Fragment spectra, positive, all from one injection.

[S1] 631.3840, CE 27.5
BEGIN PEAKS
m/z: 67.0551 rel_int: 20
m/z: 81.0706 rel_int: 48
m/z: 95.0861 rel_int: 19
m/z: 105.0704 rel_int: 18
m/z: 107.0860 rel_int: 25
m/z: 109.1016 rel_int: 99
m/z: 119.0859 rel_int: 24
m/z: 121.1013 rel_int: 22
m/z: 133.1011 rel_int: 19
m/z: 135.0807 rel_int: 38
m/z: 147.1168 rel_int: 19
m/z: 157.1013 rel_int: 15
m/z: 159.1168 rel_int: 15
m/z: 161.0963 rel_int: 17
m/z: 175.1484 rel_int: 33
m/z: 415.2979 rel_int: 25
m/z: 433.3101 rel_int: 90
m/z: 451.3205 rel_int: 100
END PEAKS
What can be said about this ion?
The ion is C36H55O9+.
Peak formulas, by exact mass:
451.3205 C30H43O3+ (loss of C6H12O6)
433.3101 C30H41O2+ (loss of C6H14O7)
175.1484 C13H19+
161.0963 C11H13O+
159.1168 C12H15+
157.1013 C12H13+
147.1168 C11H15+
135.0807 C9H11O+
133.1011 C10H13+
121.1013 C9H13+
119.0859 C9H11+
109.1016 C8H13+
107.0860 C8H11+
105.0704 C8H9+
95.0861 C7H11+
81.0706 C6H9+
67.0551 C5H7+

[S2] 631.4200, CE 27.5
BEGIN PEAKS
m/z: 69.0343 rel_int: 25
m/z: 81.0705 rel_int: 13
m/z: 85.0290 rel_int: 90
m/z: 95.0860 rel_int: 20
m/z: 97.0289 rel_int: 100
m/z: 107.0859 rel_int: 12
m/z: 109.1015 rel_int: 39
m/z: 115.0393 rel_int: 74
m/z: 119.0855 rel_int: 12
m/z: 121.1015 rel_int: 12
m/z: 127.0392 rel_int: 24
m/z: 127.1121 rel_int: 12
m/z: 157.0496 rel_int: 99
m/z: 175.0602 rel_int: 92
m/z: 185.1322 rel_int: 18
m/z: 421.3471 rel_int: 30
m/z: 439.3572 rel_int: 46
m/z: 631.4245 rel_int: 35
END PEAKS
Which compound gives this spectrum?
The ion is C37H59O8+. Class: Prenol lipids.
Peak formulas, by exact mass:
631.4245 C37H59O8+ precursor
439.3572 C30H47O2+ (loss of C7H12O6)
421.3471 C30H45O+
185.1322 C14H17+
175.0602 C7H11O5+
157.0496 C7H9O4+
127.1121 C8H15O+
127.0392 C6H7O3+
121.1015 C9H13+
119.0855 C9H11+
115.0393 C5H7O3+
109.1015 C8H13+
107.0859 C8H11+
97.0289 C5H5O2+
95.0860 C7H11+
85.0290 C4H5O2+
81.0705 C6H9+
69.0343 C4H5O+

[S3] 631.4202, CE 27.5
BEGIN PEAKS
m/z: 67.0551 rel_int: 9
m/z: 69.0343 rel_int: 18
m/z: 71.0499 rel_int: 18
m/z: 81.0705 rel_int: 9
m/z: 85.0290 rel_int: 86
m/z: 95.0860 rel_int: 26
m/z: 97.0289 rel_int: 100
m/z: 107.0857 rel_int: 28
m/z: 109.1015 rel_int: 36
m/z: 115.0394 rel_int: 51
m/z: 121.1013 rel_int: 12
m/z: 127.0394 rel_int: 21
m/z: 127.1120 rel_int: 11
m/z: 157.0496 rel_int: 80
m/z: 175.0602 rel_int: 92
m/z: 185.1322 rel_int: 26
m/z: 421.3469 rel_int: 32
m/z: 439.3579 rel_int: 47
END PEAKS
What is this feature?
The ion is C37H59O8+. Class: Prenol lipids.
Peak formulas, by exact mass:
439.3579 C30H47O2+ (loss of C7H12O6)
421.3469 C30H45O+
185.1322 C14H17+
175.0602 C7H11O5+
157.0496 C7H9O4+
127.1120 C8H15O+
127.0394 C6H7O3+
121.1013 C9H13+
115.0394 C5H7O3+
109.1015 C8H13+
107.0857 C8H11+
97.0289 C5H5O2+
95.0860 C7H11+
85.0290 C4H5O2+
81.0705 C6H9+
71.0499 C4H7O+
69.0343 C4H5O+
67.0551 C5H7+

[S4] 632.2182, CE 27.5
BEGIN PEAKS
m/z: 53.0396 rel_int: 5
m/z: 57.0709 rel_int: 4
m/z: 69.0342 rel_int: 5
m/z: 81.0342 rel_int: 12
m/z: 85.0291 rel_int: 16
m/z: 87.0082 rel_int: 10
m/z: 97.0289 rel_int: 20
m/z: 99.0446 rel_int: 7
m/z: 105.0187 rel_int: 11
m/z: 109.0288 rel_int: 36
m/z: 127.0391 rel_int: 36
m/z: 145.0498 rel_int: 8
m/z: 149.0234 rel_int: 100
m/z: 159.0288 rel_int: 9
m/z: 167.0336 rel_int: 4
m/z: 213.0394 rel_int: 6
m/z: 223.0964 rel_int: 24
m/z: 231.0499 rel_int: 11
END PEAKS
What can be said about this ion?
C27H38NO16+; most likely C27H34O16 as [M+NH4]+. No structure assigned.
Peak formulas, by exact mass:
231.0499 C9H11O7+
223.0964 C12H15O4+
213.0394 C9H9O6+
167.0336 C8H7O4+
159.0288 C6H7O5+
149.0234 C8H5O3+
145.0498 C6H9O4+
127.0391 C6H7O3+
109.0288 C6H5O2+
105.0187 C3H5O4+
99.0446 C5H7O2+
97.0289 C5H5O2+
87.0082 C3H3O3+
85.0291 C4H5O2+
81.0342 C5H5O+
69.0342 C4H5O+
57.0709 C4H9+
53.0396 C4H5+

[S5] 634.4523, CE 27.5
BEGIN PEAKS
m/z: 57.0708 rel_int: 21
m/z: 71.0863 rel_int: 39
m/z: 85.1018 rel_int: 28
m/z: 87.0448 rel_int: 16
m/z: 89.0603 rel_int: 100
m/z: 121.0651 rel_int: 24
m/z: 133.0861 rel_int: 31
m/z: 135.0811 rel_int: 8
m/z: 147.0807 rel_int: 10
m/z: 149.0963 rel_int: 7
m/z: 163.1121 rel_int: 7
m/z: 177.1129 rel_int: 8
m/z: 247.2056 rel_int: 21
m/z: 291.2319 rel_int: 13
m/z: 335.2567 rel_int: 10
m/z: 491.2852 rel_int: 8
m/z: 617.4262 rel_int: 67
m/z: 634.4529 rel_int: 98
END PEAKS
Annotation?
Putatively Nonoxynol-9 (C33H60O10, [M+NH4]+): CCCCCCCCCc1ccc(OCCOCCOCCOCCOCCOCCOCCOCCOCCO)cc1. (Phenol ethers).
Peak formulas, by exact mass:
634.4529 C33H64NO10+ precursor
617.4262 C33H61O10+ (loss of NH3)
491.2852 C24H43O10+ (loss of C9H21N)
291.2319 C19H31O2+
247.2056 C17H27O+
177.1129 C8H17O4+
163.1121 C11H15O+
149.0963 C10H13O+
147.0807 C10H11O+
135.0811 C9H11O+
133.0861 C6H13O3+
121.0651 C8H9O+
89.0603 C4H9O2+
87.0448 C4H7O2+
85.1018 C6H13+
71.0863 C5H11+
57.0708 C4H9+

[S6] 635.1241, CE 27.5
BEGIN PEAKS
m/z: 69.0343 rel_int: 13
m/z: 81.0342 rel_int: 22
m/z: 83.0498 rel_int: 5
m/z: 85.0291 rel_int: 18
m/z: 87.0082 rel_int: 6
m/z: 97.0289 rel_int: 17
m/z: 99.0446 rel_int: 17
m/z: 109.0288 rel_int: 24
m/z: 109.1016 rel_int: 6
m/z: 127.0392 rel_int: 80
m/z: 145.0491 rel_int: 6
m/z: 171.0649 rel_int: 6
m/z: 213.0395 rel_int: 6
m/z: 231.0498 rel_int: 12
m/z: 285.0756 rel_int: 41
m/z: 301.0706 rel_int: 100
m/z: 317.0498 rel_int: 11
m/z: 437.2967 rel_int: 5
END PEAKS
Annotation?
C28H27O17+; most likely C28H26O17 as [M+H]+. No structure assigned.
Peak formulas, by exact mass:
317.0498 C12H13O10+
301.0706 C16H13O6+
285.0756 C16H13O5+
231.0498 C9H11O7+
213.0395 C9H9O6+
171.0649 C8H11O4+
145.0491 C6H9O4+
127.0392 C6H7O3+
109.1016 C8H13+
109.0288 C6H5O2+
99.0446 C5H7O2+
97.0289 C5H5O2+
87.0082 C3H3O3+
85.0291 C4H5O2+
83.0498 C5H7O+
81.0342 C5H5O+
69.0343 C4H5O+

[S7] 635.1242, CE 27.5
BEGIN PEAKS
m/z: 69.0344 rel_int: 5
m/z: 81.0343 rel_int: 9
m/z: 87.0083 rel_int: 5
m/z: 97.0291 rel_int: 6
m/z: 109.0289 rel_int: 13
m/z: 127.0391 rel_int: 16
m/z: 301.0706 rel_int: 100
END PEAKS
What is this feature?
The ion is C28H27O17+.
Peak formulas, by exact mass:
301.0706 C16H13O6+
127.0391 C6H7O3+
109.0289 C6H5O2+
97.0291 C5H5O2+
87.0083 C3H3O3+
81.0343 C5H5O+
69.0344 C4H5O+

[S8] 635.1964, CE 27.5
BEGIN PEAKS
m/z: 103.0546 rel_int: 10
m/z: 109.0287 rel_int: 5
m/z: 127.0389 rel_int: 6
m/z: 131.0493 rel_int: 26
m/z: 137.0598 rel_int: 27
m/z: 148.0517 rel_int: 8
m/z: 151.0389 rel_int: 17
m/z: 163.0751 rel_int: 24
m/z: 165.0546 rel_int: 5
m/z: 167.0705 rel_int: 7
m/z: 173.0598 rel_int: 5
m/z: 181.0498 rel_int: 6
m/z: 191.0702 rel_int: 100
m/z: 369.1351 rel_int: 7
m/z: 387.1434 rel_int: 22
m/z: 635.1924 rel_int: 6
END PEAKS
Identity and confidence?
Ion formula probably C30H35O15+.
Peak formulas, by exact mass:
635.1924 C30H35O15+ precursor
387.1434 C21H23O7+
369.1351 C21H21O6+
191.0702 C11H11O3+
181.0498 C9H9O4+
173.0598 C11H9O2+
167.0705 C9H11O3+
165.0546 C9H9O3+
163.0751 C10H11O2+
151.0389 C8H7O3+
137.0598 C8H9O2+
131.0493 C9H7O+
127.0389 C6H7O3+
109.0287 C6H5O2+
103.0546 C8H7+

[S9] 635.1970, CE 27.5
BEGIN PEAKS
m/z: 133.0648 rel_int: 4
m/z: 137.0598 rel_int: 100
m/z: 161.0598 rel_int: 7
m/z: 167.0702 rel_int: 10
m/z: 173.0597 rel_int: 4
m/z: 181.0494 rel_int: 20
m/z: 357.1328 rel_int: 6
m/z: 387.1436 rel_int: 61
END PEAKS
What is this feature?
The ion is C30H35O15+.
Peak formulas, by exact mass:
387.1436 C21H23O7+
357.1328 C20H21O6+
181.0494 C9H9O4+
173.0597 C11H9O2+
167.0702 C9H11O3+
161.0598 C10H9O2+
137.0598 C8H9O2+
133.0648 C9H9O+

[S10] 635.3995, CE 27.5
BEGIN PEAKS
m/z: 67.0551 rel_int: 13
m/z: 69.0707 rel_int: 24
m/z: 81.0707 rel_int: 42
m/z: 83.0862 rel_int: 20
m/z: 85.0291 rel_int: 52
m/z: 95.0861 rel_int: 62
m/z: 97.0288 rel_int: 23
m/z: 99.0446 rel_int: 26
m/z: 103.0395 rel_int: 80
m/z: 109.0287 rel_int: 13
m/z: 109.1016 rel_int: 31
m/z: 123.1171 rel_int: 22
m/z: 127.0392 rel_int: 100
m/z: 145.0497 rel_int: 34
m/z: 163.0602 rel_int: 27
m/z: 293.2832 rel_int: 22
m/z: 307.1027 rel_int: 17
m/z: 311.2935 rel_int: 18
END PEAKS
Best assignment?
The ion is C32H59O12+.
Peak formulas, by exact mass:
307.1027 C12H19O9+
163.0602 C6H11O5+
145.0497 C6H9O4+
127.0392 C6H7O3+
123.1171 C9H15+
109.1016 C8H13+
109.0287 C6H5O2+
103.0395 C4H7O3+
99.0446 C5H7O2+
97.0288 C5H5O2+
95.0861 C7H11+
85.0291 C4H5O2+
83.0862 C6H11+
81.0707 C6H9+
69.0707 C5H9+
67.0551 C5H7+

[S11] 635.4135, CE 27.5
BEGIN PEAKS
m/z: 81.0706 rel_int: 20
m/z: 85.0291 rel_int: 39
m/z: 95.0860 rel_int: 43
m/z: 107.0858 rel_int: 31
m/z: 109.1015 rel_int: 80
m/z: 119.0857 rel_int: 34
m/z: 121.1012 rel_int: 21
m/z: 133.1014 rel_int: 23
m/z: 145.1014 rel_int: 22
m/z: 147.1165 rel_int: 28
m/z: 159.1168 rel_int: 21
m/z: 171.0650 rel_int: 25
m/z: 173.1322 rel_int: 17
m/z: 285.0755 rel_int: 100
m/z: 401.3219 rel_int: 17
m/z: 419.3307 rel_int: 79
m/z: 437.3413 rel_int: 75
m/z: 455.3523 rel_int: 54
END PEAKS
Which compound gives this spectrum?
The ion is C36H59O9+.
Peak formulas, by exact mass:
455.3523 C30H47O3+ (loss of C6H12O6)
437.3413 C30H45O2+ (loss of C6H14O7)
285.0755 C16H13O5+
173.1322 C13H17+
171.0650 C8H11O4+
159.1168 C12H15+
147.1165 C11H15+
145.1014 C11H13+
133.1014 C10H13+
121.1012 C9H13+
119.0857 C9H11+
109.1015 C8H13+
107.0858 C8H11+
95.0860 C7H11+
85.0291 C4H5O2+
81.0706 C6H9+

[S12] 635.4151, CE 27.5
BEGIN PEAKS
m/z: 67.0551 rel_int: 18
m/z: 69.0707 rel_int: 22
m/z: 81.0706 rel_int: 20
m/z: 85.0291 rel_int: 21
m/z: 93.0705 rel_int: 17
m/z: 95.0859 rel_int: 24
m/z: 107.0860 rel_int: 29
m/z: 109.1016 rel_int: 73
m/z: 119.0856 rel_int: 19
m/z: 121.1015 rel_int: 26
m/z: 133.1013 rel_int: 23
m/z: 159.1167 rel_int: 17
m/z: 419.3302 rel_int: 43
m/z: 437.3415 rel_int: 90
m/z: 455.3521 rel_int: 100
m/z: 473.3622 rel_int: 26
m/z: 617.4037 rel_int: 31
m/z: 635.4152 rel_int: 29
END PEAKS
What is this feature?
The ion is C36H59O9+.
Peak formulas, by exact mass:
635.4152 C36H59O9+ precursor
617.4037 C36H57O8+ (loss of H2O)
473.3622 C30H49O4+ (loss of C6H10O5)
455.3521 C30H47O3+ (loss of C6H12O6)
437.3415 C30H45O2+ (loss of C6H14O7)
159.1167 C12H15+
133.1013 C10H13+
121.1015 C9H13+
119.0856 C9H11+
109.1016 C8H13+
107.0860 C8H11+
95.0859 C7H11+
93.0705 C7H9+
85.0291 C4H5O2+
81.0706 C6H9+
69.0707 C5H9+
67.0551 C5H7+

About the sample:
Organism listed for the study: Astragalus membranaceus
Instrument: Q Exactive
Study: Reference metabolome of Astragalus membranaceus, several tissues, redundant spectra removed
